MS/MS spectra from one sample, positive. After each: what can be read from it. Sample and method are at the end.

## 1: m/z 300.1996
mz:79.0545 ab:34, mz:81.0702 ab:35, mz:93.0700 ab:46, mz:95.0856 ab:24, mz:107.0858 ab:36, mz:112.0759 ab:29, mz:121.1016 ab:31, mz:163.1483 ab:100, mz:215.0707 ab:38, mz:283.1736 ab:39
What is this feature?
Best ion formula, uncertain: C16H30NO2S+. (p = 0.78). RT 4.1 min.
Peak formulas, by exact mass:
- 79.0545 C6H7+
- 81.0702 C6H9+
- 93.0700 C7H9+
- 95.0856 C7H11+
- 107.0858 C8H11+ loss of C8H19NO2S
- 112.0759 C6H10NO+ loss of C10H20OS
- 121.1016 C9H13+ loss of C7H17NO2S
- 163.1483 C12H19+ loss of C4H11NO2S
- 283.1736 C16H27O2S+ loss of NH3

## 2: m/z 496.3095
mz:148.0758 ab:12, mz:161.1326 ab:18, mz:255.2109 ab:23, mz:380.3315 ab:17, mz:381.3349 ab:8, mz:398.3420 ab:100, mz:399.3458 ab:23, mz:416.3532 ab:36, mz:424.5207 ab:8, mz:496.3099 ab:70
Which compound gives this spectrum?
Ion C27H46NO5S+, likely [M+H]+ of C27H45NO5S; structure open. Class: Steroids and steroid derivatives. (p = 0.95). RT 3.7 min.
Possible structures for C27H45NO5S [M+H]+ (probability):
- CC1CCC2(NC1)OC1CC3C4CCC5CC(OS(=O)(=O)O)CCC5(C)C4CCC3(C)C1C2C (in silico): 19%
- something else: 81%
Peak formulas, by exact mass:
- 148.0758 C9H10NO+
- 161.1326 C12H17+
- 255.2109 C19H27+
- 398.3420 C27H44NO+ loss of H2O4S
- 416.3532 C27H46NO2+ loss of SO3
- 496.3099 precursor

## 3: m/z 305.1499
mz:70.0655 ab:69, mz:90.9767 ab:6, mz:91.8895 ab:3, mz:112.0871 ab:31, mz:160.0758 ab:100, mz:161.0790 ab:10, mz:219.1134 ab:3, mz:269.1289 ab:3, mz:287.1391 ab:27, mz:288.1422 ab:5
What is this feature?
Ion C16H21N2O4+, likely [M+H]+ of C16H20N2O4; structure open. Class: Indoles and derivatives. (p = 0.95). RT 2.6 min.
Possible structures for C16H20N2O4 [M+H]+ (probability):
- O=C(O)CCCCC(=O)NCCc1c[nH]c2ccc(O)cc12 (in silico): 22%
- something else: 78%
Peak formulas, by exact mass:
- 70.0655 C4H8N+
- 160.0758 C10H10NO+ loss of C6H11NO3
- 287.1391 C16H19N2O3+ loss of H2O

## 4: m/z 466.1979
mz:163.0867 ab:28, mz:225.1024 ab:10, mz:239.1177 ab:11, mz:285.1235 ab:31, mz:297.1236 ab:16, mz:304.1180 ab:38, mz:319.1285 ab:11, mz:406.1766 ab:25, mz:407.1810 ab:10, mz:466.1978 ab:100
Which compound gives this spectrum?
Ion C25H28N3O6+, likely [M+H]+ of C25H27N3O6; structure open. Class: Tetrapyrroles and derivatives. (p = 0.96). RT 3.8 min.
Possible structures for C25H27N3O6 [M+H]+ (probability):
- Uroerythrin, C=CC1=C(C)C(=O)N=C1C=c1[nH]c(=Cc2[nH]c(O)c(C)c2CCC(=O)O)c(CCC(=O)O)c1C: 29%
- C=CC1=C(C)C(=Cc2[nH]c(C=C3NC(=O)C(C)=C3CCC(=O)O)c(CCC(=O)O)c2C)NC1=O: 25%
- something else: 46%
Peak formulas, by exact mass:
- 163.0867 C9H11N2O+
- 225.1024 C14H13N2O+
- 239.1177 C15H15N2O+
- 285.1235 C16H17N2O3+ loss of C9H11NO3
- 297.1236 C17H17N2O3+ loss of C8H11NO3
- 304.1180 C16H18NO5+ loss of C9H10N2O
- 319.1285 C16H19N2O5+ loss of C9H9NO
- 406.1766 C23H24N3O4+ loss of C2H4O2
- 466.1978 precursor

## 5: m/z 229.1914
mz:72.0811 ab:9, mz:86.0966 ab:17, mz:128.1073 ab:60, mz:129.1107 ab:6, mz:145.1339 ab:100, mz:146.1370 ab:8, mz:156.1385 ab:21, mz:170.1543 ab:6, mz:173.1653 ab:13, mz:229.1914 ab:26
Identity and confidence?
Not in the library, but it fragments like a known compound (CCC(=O)NCCCCCNC(C)=O) offset by +28.0313 = +C2H4. So [M+H]+ of C12H24N2O2. The formula is firmer than the structure. RT 2.7 min.
Peak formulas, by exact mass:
- 72.0811 C4H10N+ loss of C8H15NO2
- 86.0966 C5H12N+ loss of C7H13NO2
- 128.1073 C7H14NO+ loss of C5H11NO
- 145.1339 C7H17N2O+ loss of C5H8O
- 156.1385 C9H18NO+ loss of C3H7NO
- 170.1543 C10H20NO+ loss of C2H5NO
- 173.1653 C9H21N2O+ loss of C3H4O
- 229.1914 precursor

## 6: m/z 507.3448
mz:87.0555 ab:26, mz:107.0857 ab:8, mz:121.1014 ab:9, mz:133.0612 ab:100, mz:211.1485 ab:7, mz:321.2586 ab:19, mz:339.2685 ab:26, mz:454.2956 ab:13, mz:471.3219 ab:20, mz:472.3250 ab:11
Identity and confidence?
[M+H]+ of C28H46N2O6: Asn-UDCA, CC(CCC(=O)NC(CC(N)=O)C(=O)O)C1CCC2C3C(O)CC4CC(O)CCC4(C)C3CCC12C, or an isomer much like it. Class: Steroids and steroid derivatives. (p = 0.92). RT 4.1 min.
Peak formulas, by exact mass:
- 87.0555 C3H7N2O+
- 107.0857 C8H11+
- 121.1014 C9H13+
- 133.0612 C4H9N2O3+
- 211.1485 C16H19+
- 339.2685 C24H35O+ loss of C4H12N2O5
- 454.2956 C28H40NO4+ loss of 2 H2O + NH3
- 471.3219 C28H43N2O4+ loss of 2 H2O

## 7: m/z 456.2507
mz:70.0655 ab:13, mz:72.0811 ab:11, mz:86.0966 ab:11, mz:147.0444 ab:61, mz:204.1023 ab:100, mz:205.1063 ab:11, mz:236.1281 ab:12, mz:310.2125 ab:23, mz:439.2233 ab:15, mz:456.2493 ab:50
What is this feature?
Ion C25H34N3O5+, likely [M+H]+ of C25H33N3O5; structure open. Class: Cinnamic acids and derivatives. (p = 0.96). RT 2.6 min.
Possible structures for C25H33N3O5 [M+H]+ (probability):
- NCCCNCCCCN(C(=O)C=Cc1ccc(O)cc1)C(=O)CCc1ccc(O)c(O)c1: 11%
- O=C(C=Cc1ccc(O)cc1)NCCCNCCCCNC(=O)CCc1ccc(O)c(O)c1 (in silico): 6%
- something else: 83%
Peak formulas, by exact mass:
- 70.0655 C4H8N+
- 72.0811 C4H10N+
- 86.0966 C5H12N+
- 147.0444 C9H7O2+
- 204.1023 C12H14NO2+
- 236.1281 C13H18NO3+
- 310.2125 C16H28N3O3+ loss of C9H6O2
- 439.2233 C25H31N2O5+ loss of NH3
- 456.2493 precursor

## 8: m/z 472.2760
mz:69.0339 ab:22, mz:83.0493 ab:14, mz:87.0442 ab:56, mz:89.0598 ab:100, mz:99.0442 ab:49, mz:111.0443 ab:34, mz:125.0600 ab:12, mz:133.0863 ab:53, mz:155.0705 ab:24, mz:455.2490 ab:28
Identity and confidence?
Ion C20H42NO11+, likely [M+NH4]+ of C20H38O11; structure open. (p = 0.97). RT 2.5 min.
Possible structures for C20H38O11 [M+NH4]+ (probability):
- OCCOCCOCCOCCOC1COC2C(OCCOCCOCCO)COC12 (in silico): 12%
- OCCOCCOCCOCCOC=COC=COCCOCCOCCOCCO (in silico): 3%
- something else: 85%
Peak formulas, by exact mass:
- 69.0339 C4H5O+
- 83.0493 C5H7O+
- 87.0442 C4H7O2+
- 89.0598 C4H9O2+
- 99.0442 C5H7O2+
- 111.0443 C6H7O2+
- 125.0600 C7H9O2+
- 133.0863 C6H13O3+
- 155.0705 C8H11O3+
- 455.2490 C20H39O11+ loss of NH3

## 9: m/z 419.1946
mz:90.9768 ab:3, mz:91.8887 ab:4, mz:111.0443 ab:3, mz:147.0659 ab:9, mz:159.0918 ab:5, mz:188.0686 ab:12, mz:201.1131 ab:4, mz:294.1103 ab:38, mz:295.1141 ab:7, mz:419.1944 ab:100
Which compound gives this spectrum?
Ion formula C23H28N2NaO4+; adduct and structure open. Another ion of the same compound would help confirm this. (p = 0.95). RT 3.7 min.
Peak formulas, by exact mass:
- 111.0443 C6H7O2+
- 147.0659 C6H11O4+
- 159.0918 C10H11N2+
- 188.0686 C9H11NNaO2+
- 201.1131 C10H17O4+
- 294.1103 C16H17NNaO3+ loss of C7H11NO
- 419.1944 precursor

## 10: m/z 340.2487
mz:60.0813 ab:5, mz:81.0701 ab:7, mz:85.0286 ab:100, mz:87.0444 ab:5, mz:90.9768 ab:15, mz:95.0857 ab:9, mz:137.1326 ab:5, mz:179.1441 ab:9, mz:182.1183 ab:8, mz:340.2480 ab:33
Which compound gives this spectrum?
Level 3: CAR 12:2 | C19H33NO4 | [M+H]+. Double-bond position and branching are not determined. RT 4.0 min.
Peak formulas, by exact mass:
- 60.0813 C3H10N+
- 81.0701 C6H9+
- 85.0286 C4H5O2+
- 87.0444 C4H7O2+
- 95.0857 C7H11+
- 137.1326 C10H17+
- 179.1441 C12H19O+ loss of C7H15NO3
- 182.1183 C10H16NO2+ loss of C9H18O2
- 340.2480 precursor

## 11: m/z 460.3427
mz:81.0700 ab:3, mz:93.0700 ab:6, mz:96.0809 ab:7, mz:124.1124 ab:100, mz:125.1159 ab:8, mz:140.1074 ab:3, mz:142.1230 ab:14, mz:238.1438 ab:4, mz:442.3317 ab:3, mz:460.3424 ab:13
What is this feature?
Ion formula C28H46NO4+; adduct and structure open. (p = 0.98). RT 3.9 min.
Peak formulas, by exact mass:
- 93.0700 C7H9+
- 96.0809 C6H10N+
- 124.1124 C8H14N+
- 142.1230 C8H16NO+
- 238.1438 C13H20NO3+
- 460.3424 precursor

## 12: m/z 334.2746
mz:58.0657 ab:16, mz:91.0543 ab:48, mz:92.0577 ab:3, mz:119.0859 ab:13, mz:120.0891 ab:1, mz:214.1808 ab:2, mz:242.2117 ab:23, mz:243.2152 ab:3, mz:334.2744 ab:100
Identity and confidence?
Ion formula C21H36NO2+; adduct and structure open. (p = 1.00). RT 3.8 min.
Peak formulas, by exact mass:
- 58.0657 C3H8N+
- 91.0543 C7H7+
- 119.0859 C9H11+
- 242.2117 C14H28NO2+ loss of C7H8
- 334.2744 precursor

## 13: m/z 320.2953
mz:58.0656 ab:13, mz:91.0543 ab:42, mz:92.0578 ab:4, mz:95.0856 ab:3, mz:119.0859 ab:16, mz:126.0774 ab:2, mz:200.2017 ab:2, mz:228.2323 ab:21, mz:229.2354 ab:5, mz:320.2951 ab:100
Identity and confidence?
Ion C21H38NO+, likely [M]+ of C21H38NO; structure open. Class: Benzene and substituted derivatives. (p = 0.90). RT 3.8 min.
Possible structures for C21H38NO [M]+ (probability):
- benzyl-(12-hydroxydodecyl)-dimethylazanium, C[N+](C)(CCCCCCCCCCCCO)Cc1ccccc1: 49%
- benzyl-(11-hydroxydodecyl)-dimethylazanium, CC(O)CCCCCCCCCC[N+](C)(C)Cc1ccccc1: 8%
- benzyl-(2-hydroxydodecyl)-dimethylazanium, CCCCCCCCCCC(O)C[N+](C)(C)Cc1ccccc1: 5%
- something else: 38%
Peak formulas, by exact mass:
- 58.0656 C3H8N+
- 91.0543 C7H7+
- 95.0856 C7H11+
- 119.0859 C9H11+
- 200.2017 C12H26NO+ loss of C9H12
- 228.2323 C14H30NO+ loss of C7H8
- 320.2951 precursor

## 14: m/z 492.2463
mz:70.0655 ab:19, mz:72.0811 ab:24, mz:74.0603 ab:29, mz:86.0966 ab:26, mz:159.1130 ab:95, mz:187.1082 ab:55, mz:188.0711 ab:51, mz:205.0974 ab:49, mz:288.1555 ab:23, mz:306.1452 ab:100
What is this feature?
Ion C23H34N5O7+, likely [M+H]+ of C23H33N5O7; structure open. (p = 0.98). RT 2.6 min.
Possible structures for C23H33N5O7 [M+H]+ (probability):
- CC(C)C(NC(=O)C(N)CO)C(=O)NC(C(=O)NC(Cc1c[nH]c2ccccc12)C(=O)O)C(C)O (in silico): 21%
- something else: 79%
Peak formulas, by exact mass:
- 70.0655 C4H8N+
- 72.0811 C4H10N+
- 74.0603 C3H8NO+
- 86.0966 C5H12N+
- 159.1130 C7H15N2O2+
- 187.1082 C8H15N2O3+
- 188.0711 C11H10NO2+
- 205.0974 C11H13N2O2+
- 288.1555 C12H22N3O5+
- 306.1452 C15H20N3O4+ loss of C8H14N2O3

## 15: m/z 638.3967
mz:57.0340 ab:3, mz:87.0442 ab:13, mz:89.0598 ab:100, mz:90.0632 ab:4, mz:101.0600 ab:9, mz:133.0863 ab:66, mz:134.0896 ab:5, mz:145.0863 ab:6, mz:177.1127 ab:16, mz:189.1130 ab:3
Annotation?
Ion C27H60NO15+, likely [M+NH4]+ of C27H56O15; structure open. Class: Glycerolipids. (p = 0.94). RT 2.7 min.
Possible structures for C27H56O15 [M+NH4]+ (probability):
- OCCOCCOCCOCCOCCOCCOCCOCCOCCOCCOCCOCOCCOCCO: 11%
- OCCOCCOCCOCCOCCOCCOCC(O)COCCOCCOCCOCCOCCOCCO (in silico): 10%
- something else: 79%
Peak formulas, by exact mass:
- 87.0442 C4H7O2+
- 89.0598 C4H9O2+
- 101.0600 C5H9O2+
- 133.0863 C6H13O3+
- 145.0863 C7H13O3+
- 177.1127 C8H17O4+

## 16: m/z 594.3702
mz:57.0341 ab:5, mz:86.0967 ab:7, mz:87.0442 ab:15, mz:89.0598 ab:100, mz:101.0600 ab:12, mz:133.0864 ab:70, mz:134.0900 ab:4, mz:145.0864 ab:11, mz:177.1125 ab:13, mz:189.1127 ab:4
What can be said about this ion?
Ion C25H56NO14+, likely [M+NH4]+ of C25H52O14; structure open. Class: Glycerolipids. (p = 0.96). RT 2.6 min.
Possible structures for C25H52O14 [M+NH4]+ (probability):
- OCCOCCOCCOCCOCCOCCOCC(O)COCCOCCOCCOCCOCCO (in silico): 7%
- OCCOCCOCCOCCOCCOCCOCCOCCOCCOCCOCCOCC(O)CO (in silico): 5%
- COC(O)COCCOCCOCCOCCOCCOCCOCCOCCOCCOCCOCCO: 4%
- OCCOCCOCCOCCOCCOCCOCCOCC(O)COCCOCCOCCOCCO (in silico): 3%
- something else: 81%
Peak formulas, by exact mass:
- 57.0341 C3H5O+
- 87.0442 C4H7O2+
- 89.0598 C4H9O2+
- 101.0600 C5H9O2+
- 133.0864 C6H13O3+
- 145.0864 C7H13O3+
- 177.1125 C8H17O4+
- 189.1127 C9H17O4+

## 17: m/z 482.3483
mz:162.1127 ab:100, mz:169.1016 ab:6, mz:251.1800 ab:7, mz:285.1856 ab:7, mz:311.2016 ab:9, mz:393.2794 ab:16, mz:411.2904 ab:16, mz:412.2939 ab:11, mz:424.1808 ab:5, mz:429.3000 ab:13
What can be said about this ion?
Ion formula C27H48NO6+; adduct and structure open. Class: Steroids and steroid derivatives. (p = 0.99). RT 4.1 min.
Peak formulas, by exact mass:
- 162.1127 C7H16NO3+
- 169.1016 C13H13+
- 251.1800 C19H23+
- 393.2794 C27H37O2+ loss of H11NO4
- 411.2904 C27H39O3+ loss of H9NO3
- 429.3000 C27H41O4+ loss of 2 H2O + NH3

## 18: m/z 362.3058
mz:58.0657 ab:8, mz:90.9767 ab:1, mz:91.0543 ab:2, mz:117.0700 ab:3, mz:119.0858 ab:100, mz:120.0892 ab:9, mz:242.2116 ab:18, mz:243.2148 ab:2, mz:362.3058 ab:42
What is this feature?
Ion formula C23H40NO2+; adduct and structure open. (p = 1.00). RT 4.1 min.
Peak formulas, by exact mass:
- 58.0657 C3H8N+
- 119.0858 C9H11+
- 242.2116 C14H28NO2+ loss of C9H12
- 362.3058 precursor

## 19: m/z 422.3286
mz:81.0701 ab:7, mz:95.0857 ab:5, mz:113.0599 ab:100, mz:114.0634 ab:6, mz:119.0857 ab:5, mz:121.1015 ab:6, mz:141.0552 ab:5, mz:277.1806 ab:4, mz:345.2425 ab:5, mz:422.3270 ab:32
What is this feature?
Ion formula C25H44NO4+; adduct and structure open. Class: Prenol lipids. (p = 0.99). RT 3.8 min.
Peak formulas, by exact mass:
- 81.0701 C6H9+
- 95.0857 C7H11+
- 113.0599 C6H9O2+
- 119.0857 C9H11+
- 121.1015 C9H13+
- 141.0552 C7H9O3+
- 345.2425 C22H33O3+ loss of C3H11NO
- 422.3270 precursor

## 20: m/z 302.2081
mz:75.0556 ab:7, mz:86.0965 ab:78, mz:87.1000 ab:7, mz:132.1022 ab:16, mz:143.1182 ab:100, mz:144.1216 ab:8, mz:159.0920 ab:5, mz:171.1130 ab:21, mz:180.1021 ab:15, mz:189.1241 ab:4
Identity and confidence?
Level 3: related to the [M+H]+ ion of ValylIsoleucine, CCC(C)C(NC(=O)C(N)C(C)C)C(=O)O, with +C3H5NO (+71.0371 Da). Ion C14H28N3O4+, neutral C14H27N3O4. Treat the relationship as a lead only. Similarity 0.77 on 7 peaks. RT 2.5 min.
Peak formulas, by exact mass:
- 86.0965 C5H12N+
- 132.1022 C6H14NO2+ loss of C8H14N2O2
- 143.1182 C7H15N2O+ loss of C7H13NO3

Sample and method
Species: Homo sapiens
MS platform: Q Exactive
Preparation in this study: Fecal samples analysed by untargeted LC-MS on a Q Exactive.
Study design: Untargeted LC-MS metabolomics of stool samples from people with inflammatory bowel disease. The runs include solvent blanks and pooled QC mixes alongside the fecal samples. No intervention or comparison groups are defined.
Clinical group: inflammatory bowel disease
Material: feces
Data set: IBD Stool Samples Metabolomics
Tags: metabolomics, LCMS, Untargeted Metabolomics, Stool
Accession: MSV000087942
